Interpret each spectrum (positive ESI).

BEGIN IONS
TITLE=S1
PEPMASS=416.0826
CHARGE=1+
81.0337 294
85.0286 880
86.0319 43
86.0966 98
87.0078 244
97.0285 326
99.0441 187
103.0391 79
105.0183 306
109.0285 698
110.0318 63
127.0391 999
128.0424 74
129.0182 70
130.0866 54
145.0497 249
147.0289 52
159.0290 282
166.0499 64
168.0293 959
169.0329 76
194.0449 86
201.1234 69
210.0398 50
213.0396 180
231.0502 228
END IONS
Ion formula probably C16H18NO12+. Confidence 0.81. Retention time: 122 s.
Peak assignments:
231.0502 = C9H11O7+
213.0396 = C9H9O6+
210.0398 = C9H8NO5+
194.0449 = C9H8NO4+
168.0293 = C7H6NO4+
166.0499 = C8H8NO3+
159.0290 = C6H7O5+
147.0289 = C5H7O5+
145.0497 = C6H9O4+
130.0866 = C6H12NO2+
129.0182 = C5H5O4+
127.0391 = C6H7O3+
109.0285 = C6H5O2+
105.0183 = C3H5O4+
103.0391 = C4H7O3+
99.0441 = C5H7O2+
97.0285 = C5H5O2+
87.0078 = C3H3O3+
86.0966 = C5H12N+
85.0286 = C4H5O2+
81.0337 = C5H5O+

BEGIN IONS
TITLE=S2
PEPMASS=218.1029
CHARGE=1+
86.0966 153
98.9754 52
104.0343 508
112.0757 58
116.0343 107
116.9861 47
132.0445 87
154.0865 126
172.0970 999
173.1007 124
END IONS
Likely formula C9H15NO5 ([M+H]+, ion C9H16NO5+). Likely class: Carboxylic acids and derivatives. Confidence 1.00. Retention time: 112 s.
Peak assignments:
172.0970 = C8H14NO3+ loss of CH2O2
154.0865 = C8H12NO2+ loss of CH2O2 + H2O
132.0445 = C8H6NO+ loss of CH10O4
116.0343 = C4H6NO3+
112.0757 = C6H10NO+
104.0343 = C3H6NO3+
86.0966 = C5H12N+

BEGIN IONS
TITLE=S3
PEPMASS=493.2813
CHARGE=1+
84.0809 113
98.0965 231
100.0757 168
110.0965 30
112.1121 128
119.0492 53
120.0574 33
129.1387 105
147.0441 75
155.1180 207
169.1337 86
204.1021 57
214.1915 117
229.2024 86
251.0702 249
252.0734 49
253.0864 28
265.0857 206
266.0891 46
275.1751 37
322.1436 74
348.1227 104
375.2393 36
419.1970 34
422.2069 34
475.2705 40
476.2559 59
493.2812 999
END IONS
Likely formula C28H36N4O4 ([M+H]+, ion C28H37N4O4+). Confidence 0.98. Retention time: 121 s.
Ranked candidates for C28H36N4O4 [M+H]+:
O=C1C2c3cc(ccc3OC2c2ccc(O)cc2)C2CC(O)=NCCCN1CCCCNCCCN2 (0.28)
O=C1CC2NCCCNCCCCN(CCCN1)C(=O)C=Cc1ccc(O)c(c1)Oc1ccc2cc1 (0.17)
O=C1CC2NCCCCNCCCN(CCCN1)C(=O)C1c3cc2ccc3OC1c1ccc(O)cc1 (0.05)
O=C1CC2NCCCNCCCCN(CCCN1)C(=O)C1c3c(cccc32)OC1c1ccc(O)cc1 (0.04)
other (0.46)
Peak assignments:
493.2812 = C28H37N4O4+ precursor
476.2559 = C28H34N3O4+ loss of NH3
475.2705 = C28H35N4O3+ loss of H2O
422.2069 = C24H28N3O4+ loss of C4H9N
419.1970 = C25H27N2O4+ loss of C3H10N2
375.2393 = C20H31N4O3+
348.1227 = C21H18NO4+
322.1436 = C20H20NO3+
275.1751 = C16H23N2O2+
265.0857 = C17H13O3+
253.0864 = C16H13O3+
251.0702 = C16H11O3+
229.2024 = C11H25N4O+
214.1915 = C11H24N3O+
204.1021 = C12H14NO2+
169.1337 = C9H17N2O+
155.1180 = C8H15N2O+
147.0441 = C9H7O2+
129.1387 = C7H17N2+
120.0574 = C8H8O+•
119.0492 = C8H7O+
112.1121 = C7H14N+
110.0965 = C7H12N+
100.0757 = C5H10NO+
98.0965 = C6H12N+
84.0809 = C5H10N+

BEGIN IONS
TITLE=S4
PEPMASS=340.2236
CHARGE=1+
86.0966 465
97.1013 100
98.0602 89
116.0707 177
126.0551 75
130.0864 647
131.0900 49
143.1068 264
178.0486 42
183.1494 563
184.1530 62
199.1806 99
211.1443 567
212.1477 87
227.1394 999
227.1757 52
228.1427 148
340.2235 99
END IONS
Likely formula C17H29N3O4 ([M+H]+, ion C17H30N3O4+). Confidence 0.98. Retention time: 120 s.
Ranked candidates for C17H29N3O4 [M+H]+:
COC(=O)C1CCCN1C(=O)C1CCCN1C(=O)C(N)CC(C)C (in silico) (0.11)
other (0.89)
Peak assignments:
340.2235 = C17H30N3O4+ precursor
227.1757 = C12H23N2O2+
227.1394 = C11H19N2O3+
211.1443 = C11H19N2O2+
199.1806 = C11H23N2O+
183.1494 = C10H19N2O+
143.1068 = C8H15O2+
130.0864 = C6H12NO2+
126.0551 = C6H8NO2+
116.0707 = C5H10NO2+
98.0602 = C5H8NO+
97.1013 = C7H13+
86.0966 = C5H12N+

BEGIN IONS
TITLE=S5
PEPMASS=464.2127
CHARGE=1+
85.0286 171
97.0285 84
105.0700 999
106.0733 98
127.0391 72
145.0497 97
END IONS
Likely formula C20H30O11 ([M+NH4]+, ion C20H34NO11+). Likely class: Organooxygen compounds. Confidence 1.00. Retention time: 124 s.
Ranked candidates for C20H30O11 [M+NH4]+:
CC(OC1OC(COC2OC(CO)C(O)C(O)C2O)C(O)C(O)C1O)c1ccccc1 (0.10)
other (0.90)
Peak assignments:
145.0497 = C6H9O4+
127.0391 = C6H7O3+
105.0700 = C8H9+
97.0285 = C5H5O2+
85.0286 = C4H5O2+

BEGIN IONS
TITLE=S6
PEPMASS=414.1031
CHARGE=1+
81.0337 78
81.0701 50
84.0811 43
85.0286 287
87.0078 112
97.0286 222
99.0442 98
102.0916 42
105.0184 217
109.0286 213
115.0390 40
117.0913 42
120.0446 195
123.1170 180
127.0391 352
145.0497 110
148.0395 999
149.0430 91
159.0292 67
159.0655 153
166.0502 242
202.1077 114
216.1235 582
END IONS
Formula only (level 4): ion C17H20NO11+; adduct uncertain. Retention time: 130 s.
Peak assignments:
202.1077 = C9H16NO4+
166.0502 = C8H8NO3+
159.0655 = C7H11O4+
159.0292 = C6H7O5+
145.0497 = C6H9O4+
127.0391 = C6H7O3+
123.1170 = C9H15+
117.0913 = C6H13O2+
115.0390 = C5H7O3+
109.0286 = C6H5O2+
105.0184 = C3H5O4+
99.0442 = C5H7O2+
97.0286 = C5H5O2+
87.0078 = C3H3O3+
85.0286 = C4H5O2+
81.0701 = C6H9+
81.0337 = C5H5O+

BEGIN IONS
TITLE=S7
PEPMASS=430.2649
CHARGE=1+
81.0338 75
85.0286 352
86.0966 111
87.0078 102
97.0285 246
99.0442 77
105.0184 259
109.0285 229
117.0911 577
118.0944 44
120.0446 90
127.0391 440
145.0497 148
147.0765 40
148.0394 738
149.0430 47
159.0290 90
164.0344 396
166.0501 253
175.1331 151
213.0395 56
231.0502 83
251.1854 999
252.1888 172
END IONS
Composition C18H40NO10+; not identified further. Confidence 0.98. Retention time: 129 s.
Peak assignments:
251.1854 = C12H27O5+
231.0502 = C9H11O7+
213.0395 = C9H9O6+
175.1331 = C9H19O3+
166.0501 = C8H8NO3+
164.0344 = C8H6NO3+
159.0290 = C6H7O5+
145.0497 = C6H9O4+
127.0391 = C6H7O3+
117.0911 = C6H13O2+
109.0285 = C6H5O2+
105.0184 = C3H5O4+
99.0442 = C5H7O2+
97.0285 = C5H5O2+
87.0078 = C3H3O3+
85.0286 = C4H5O2+
81.0338 = C5H5O+

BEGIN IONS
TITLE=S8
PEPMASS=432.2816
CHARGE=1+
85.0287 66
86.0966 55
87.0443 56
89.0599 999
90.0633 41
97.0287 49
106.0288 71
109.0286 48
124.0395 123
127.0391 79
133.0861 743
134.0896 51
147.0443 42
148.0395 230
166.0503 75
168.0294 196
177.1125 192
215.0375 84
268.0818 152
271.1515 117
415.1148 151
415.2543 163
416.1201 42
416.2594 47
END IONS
Composition C18H42NO10+; not identified further. Confidence 1.00. Retention time: 126 s.
Peak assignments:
415.2543 = C18H39O10+ loss of NH3
177.1125 = C8H17O4+
168.0294 = C7H6NO4+
166.0503 = C8H8NO3+
147.0443 = C9H7O2+
133.0861 = C6H13O3+
127.0391 = C6H7O3+
109.0286 = C6H5O2+
97.0287 = C5H5O2+
89.0599 = C4H9O2+
87.0443 = C4H7O2+
85.0287 = C4H5O2+

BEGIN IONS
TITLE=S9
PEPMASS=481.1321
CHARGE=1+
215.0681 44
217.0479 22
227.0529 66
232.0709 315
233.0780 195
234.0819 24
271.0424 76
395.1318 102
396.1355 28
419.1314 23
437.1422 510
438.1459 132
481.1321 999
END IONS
Likely formula C20H26O12 ([M+Na]+, ion C20H26NaO12+). Likely class: Organooxygen compounds. Confidence 0.98. Retention time: 122 s.
Ranked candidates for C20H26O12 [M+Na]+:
COc1cc(C=CCO)cc(OC)c1OC1OC(COC(=O)CC(=O)O)C(O)C(O)C1O (in silico) (0.19)
other (0.81)
Peak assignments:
481.1321 = C20H26NaO12+ precursor
437.1422 = C19H26NaO10+ loss of CO2
419.1314 = C19H24NaO9+ loss of CH2O3
395.1318 = C17H24NaO9+ loss of C3H2O3
271.0424 = C9H12NaO8+
233.0780 = C11H14NaO4+
232.0709 = C11H13NaO4+•
227.0529 = C8H12NaO6+
217.0479 = C10H10NaO4+
215.0681 = C11H12NaO3+

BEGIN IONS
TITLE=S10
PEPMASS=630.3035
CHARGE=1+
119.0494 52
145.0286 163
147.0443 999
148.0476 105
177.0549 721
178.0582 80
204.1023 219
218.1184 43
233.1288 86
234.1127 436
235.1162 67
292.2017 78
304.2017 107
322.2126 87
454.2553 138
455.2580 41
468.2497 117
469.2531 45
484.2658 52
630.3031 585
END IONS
Likely formula C32H43N3O10 ([M+H]+, ion C32H44N3O10+). Likely class: Cinnamic acids and derivatives. Confidence 1.00. Retention time: 128 s.
Peak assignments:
630.3031 = C32H44N3O10+ precursor
484.2658 = C23H38N3O8+
468.2497 = C26H34N3O5+
454.2553 = C22H36N3O7+
322.2126 = C17H28N3O3+
304.2017 = C17H26N3O2+
292.2017 = C16H26N3O2+
234.1127 = C13H16NO3+
233.1288 = C13H17N2O2+
218.1184 = C13H16NO2+
204.1023 = C12H14NO2+
177.0549 = C10H9O3+
147.0443 = C9H7O2+
145.0286 = C9H5O2+
119.0494 = C8H7O+

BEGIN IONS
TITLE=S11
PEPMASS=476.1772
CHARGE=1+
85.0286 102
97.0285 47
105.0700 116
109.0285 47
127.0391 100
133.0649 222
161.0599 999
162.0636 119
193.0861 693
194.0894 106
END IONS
Likely formula C20H26O12 ([M+NH4]+, ion C20H30NO12+). Likely class: Organooxygen compounds. Confidence 0.99. Retention time: 123 s.
Ranked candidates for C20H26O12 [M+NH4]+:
COc1cc(C=CCO)cc(OC)c1OC1OC(COC(=O)CC(=O)O)C(O)C(O)C1O (in silico) (0.20)
other (0.80)
Peak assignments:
193.0861 = C11H13O3+
161.0599 = C10H9O2+
133.0649 = C9H9O+
127.0391 = C6H7O3+
109.0285 = C6H5O2+
105.0700 = C8H9+
97.0285 = C5H5O2+
85.0286 = C4H5O2+

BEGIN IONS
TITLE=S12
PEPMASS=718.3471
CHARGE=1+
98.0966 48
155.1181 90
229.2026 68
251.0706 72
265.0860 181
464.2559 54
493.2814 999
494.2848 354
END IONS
No confident match or formula. Retention time: 126 s.

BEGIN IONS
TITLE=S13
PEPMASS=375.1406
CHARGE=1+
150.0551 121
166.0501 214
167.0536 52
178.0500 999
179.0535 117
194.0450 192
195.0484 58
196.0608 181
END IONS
Likely formula C15H19NO9 ([M+NH4]+, ion C15H23N2O9+). Confidence 0.95. Retention time: 118 s.
Ranked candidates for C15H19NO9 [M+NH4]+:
HMBOA + O-Hex, COc1ccc2c(c1)OC(OC1OC(CO)C(O)C(O)C1O)C(=O)N2 (0.40)
COc1ccc2c(c1)OC(C1OC(CO)C(O)C(O)C1O)C(=O)N2O (0.03)
other (0.57)
Peak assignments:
196.0608 = C9H10NO4+
194.0450 = C9H8NO4+
178.0500 = C9H8NO3+
166.0501 = C8H8NO3+
150.0551 = C8H8NO2+

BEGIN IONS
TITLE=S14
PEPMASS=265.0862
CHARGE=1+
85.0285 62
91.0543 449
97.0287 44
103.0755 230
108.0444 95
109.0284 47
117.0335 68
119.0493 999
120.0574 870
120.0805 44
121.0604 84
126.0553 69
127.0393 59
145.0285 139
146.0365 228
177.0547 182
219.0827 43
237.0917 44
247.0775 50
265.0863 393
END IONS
Ion formula probably C17H13O3+. Confidence 0.59. Retention time: 131 s.
Peak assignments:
265.0863 = C17H13O3+ precursor
237.0917 = C16H13O2+ loss of CO
177.0547 = C10H9O3+ loss of C7H4
146.0365 = C9H6O2+•
145.0285 = C9H5O2+
127.0393 = C6H7O3+
120.0574 = C8H8O+•
119.0493 = C8H7O+
117.0335 = C8H5O+
109.0284 = C6H5O2+
97.0287 = C5H5O2+
91.0543 = C7H7+
85.0285 = C4H5O2+

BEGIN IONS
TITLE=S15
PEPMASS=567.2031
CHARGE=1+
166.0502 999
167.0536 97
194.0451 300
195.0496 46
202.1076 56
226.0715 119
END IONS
Likely formula C22H31NO15 ([M+NH4]+, ion C22H35N2O15+). Likely class: Benzoxazines. Confidence 0.98. Retention time: 128 s.
Ranked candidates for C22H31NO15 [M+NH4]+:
COc1ccc2c(c1)OC(OC1OC(CO)C(O)C(OC3OC(CO)C(O)C(O)C3O)C1O)C(=O)N2OC (in silico) (0.07)
COc1ccc2c(c1)OC(OC1OC(COC3OC(CO)C(O)C(O)C3O)C(O)C(O)C1O)C(=O)N2OC (in silico) (0.05)
COc1ccc2c(c1)OC(OC1OC(CO)C(OC3OC(CO)C(O)C(O)C3O)C(O)C1O)C(=O)N2OC (in silico) (0.04)
other (0.84)
Peak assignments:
226.0715 = C10H12NO5+
202.1076 = C9H16NO4+
194.0451 = C9H8NO4+
166.0502 = C8H8NO3+

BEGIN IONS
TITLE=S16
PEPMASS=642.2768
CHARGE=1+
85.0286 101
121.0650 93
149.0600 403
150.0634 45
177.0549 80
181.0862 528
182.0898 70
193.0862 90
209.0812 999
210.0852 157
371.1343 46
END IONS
Likely formula C30H40O14 ([M+NH4]+, ion C30H44NO14+). Confidence 0.99. Retention time: 128 s.
Peak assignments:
371.1343 = C17H23O9+
209.0812 = C11H13O4+
193.0862 = C11H13O3+
181.0862 = C10H13O3+
177.0549 = C10H9O3+
149.0600 = C9H9O2+
121.0650 = C8H9O+
85.0286 = C4H5O2+

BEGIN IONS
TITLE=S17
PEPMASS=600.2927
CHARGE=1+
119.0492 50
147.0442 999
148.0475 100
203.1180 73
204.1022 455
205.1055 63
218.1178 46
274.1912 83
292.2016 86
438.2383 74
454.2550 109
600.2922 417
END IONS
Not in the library, but it fragments like Dicoumaroyl Spermidine (O=C(C=Cc1ccc(O)cc1)NCCCCNCCCNC(=O)C=Cc1ccc(O)cc1) offset by +162.0528 = +C6H10O5. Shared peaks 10, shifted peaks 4. So [M+H]+ of C31H41N3O9. The link is tentative. Retention time: 126 s.
Peak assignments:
600.2922 = C31H42N3O9+ precursor
454.2550 = C22H36N3O7+
438.2383 = C25H32N3O4+
292.2016 = C16H26N3O2+
274.1912 = C16H24N3O+
204.1022 = C12H14NO2+
203.1180 = C12H15N2O+
147.0442 = C9H7O2+
119.0492 = C8H7O+

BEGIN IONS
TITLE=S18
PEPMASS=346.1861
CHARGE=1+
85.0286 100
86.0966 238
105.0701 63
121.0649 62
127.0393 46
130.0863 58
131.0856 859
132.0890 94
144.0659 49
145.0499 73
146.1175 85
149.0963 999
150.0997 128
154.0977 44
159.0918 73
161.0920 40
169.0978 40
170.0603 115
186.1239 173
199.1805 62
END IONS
Composition C16H28NO7+; not identified further. Confidence 0.98. Retention time: 116 s.
Peak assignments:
170.0603 = C11H8NO+
149.0963 = C10H13O+
145.0499 = C6H9O4+
131.0856 = C10H11+
127.0393 = C6H7O3+
121.0649 = C8H9O+
105.0701 = C8H9+
85.0286 = C4H5O2+

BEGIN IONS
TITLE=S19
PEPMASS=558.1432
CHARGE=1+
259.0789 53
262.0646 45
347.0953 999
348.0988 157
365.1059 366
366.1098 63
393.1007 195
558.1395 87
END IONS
Likely formula C21H29NO15 ([M+Na]+, ion C21H29NNaO15+). Confidence 0.95. Retention time: 110 s.
Ranked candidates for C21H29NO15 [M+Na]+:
COc1ccc2c(c1)OC(OC1OC(COC3OC(CO)C(O)C(O)C3O)C(O)C(O)C1O)C(=O)N2O (in silico) (0.07)
COc1ccc2c(c1)OC(OC1OC(CO)C(OC3OC(CO)C(O)C(O)C3O)C(O)C1O)C(=O)N2O (in silico) (0.05)
other (0.88)
Peak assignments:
558.1395 = C21H29NNaO15+ precursor
393.1007 = C13H22NaO12+
365.1059 = C12H22NaO11+
347.0953 = C12H20NaO10+
259.0789 = C9H16NaO7+

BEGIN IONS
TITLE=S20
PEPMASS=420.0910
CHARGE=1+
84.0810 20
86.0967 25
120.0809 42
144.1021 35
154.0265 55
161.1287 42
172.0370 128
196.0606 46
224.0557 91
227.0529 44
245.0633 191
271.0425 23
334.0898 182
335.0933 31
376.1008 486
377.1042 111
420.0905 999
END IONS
Likely formula C17H19NO10 ([M+Na]+, ion C17H19NNaO10+). Confidence 0.94. Retention time: 115 s.
Ranked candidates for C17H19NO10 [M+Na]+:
O=C(O)CC(=O)OCC1OC(OC2C(O)=Nc3ccccc32)C(O)C(O)C1O (in silico) (0.11)
O=C(O)CC(=O)OCC1OC(Oc2cc3cc[nH]c3cc2O)C(O)C(O)C1O (0.11)
other (0.78)
Peak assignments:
420.0905 = C17H19NNaO10+ precursor
376.1008 = C16H19NNaO8+ loss of CO2
334.0898 = C14H17NNaO7+ loss of C3H2O3
271.0425 = C9H12NaO8+
245.0633 = C8H14NaO7+
227.0529 = C8H12NaO6+
224.0557 = C10H10NO5+
196.0606 = C9H10NO4+
172.0370 = C8H7NNaO2+
154.0265 = C8H5NNaO+
144.1021 = C7H14NO2+
120.0809 = C8H10N+
86.0967 = C5H12N+
84.0810 = C5H10N+

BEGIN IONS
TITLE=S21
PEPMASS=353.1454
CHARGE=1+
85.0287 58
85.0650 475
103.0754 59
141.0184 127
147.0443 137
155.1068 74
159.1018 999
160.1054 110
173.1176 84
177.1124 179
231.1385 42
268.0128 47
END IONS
Likely formula C14H24O10 ([M+H]+, ion C14H25O10+). Confidence 0.93. Retention time: 117 s.
Peak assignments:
177.1124 = C8H17O4+
173.1176 = C9H17O3+
159.1018 = C8H15O3+
155.1068 = C9H15O2+
147.0443 = C9H7O2+
141.0184 = C6H5O4+
103.0754 = C5H11O2+
85.0650 = C5H9O+
85.0287 = C4H5O2+

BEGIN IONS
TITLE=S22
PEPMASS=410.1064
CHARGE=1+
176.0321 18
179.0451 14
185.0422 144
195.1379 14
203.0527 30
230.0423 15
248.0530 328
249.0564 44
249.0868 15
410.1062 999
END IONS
Composition C16H21NNaO10+; not identified further. May be an in-source fragment. Confidence 0.98. Retention time: 118 s.
Peak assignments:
410.1062 = C16H21NNaO10+ precursor
248.0530 = C10H11NNaO5+
230.0423 = C10H9NNaO4+
203.0527 = C6H12NaO6+
195.1379 = C12H19O2+
185.0422 = C6H10NaO5+
176.0321 = C7H7NNaO3+

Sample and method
Species: Zea mays
MS platform: Q-Exactive
Preparation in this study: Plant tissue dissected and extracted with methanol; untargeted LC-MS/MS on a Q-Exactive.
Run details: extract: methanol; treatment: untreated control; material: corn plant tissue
Dataset: Corn-Bacillus Interaction V
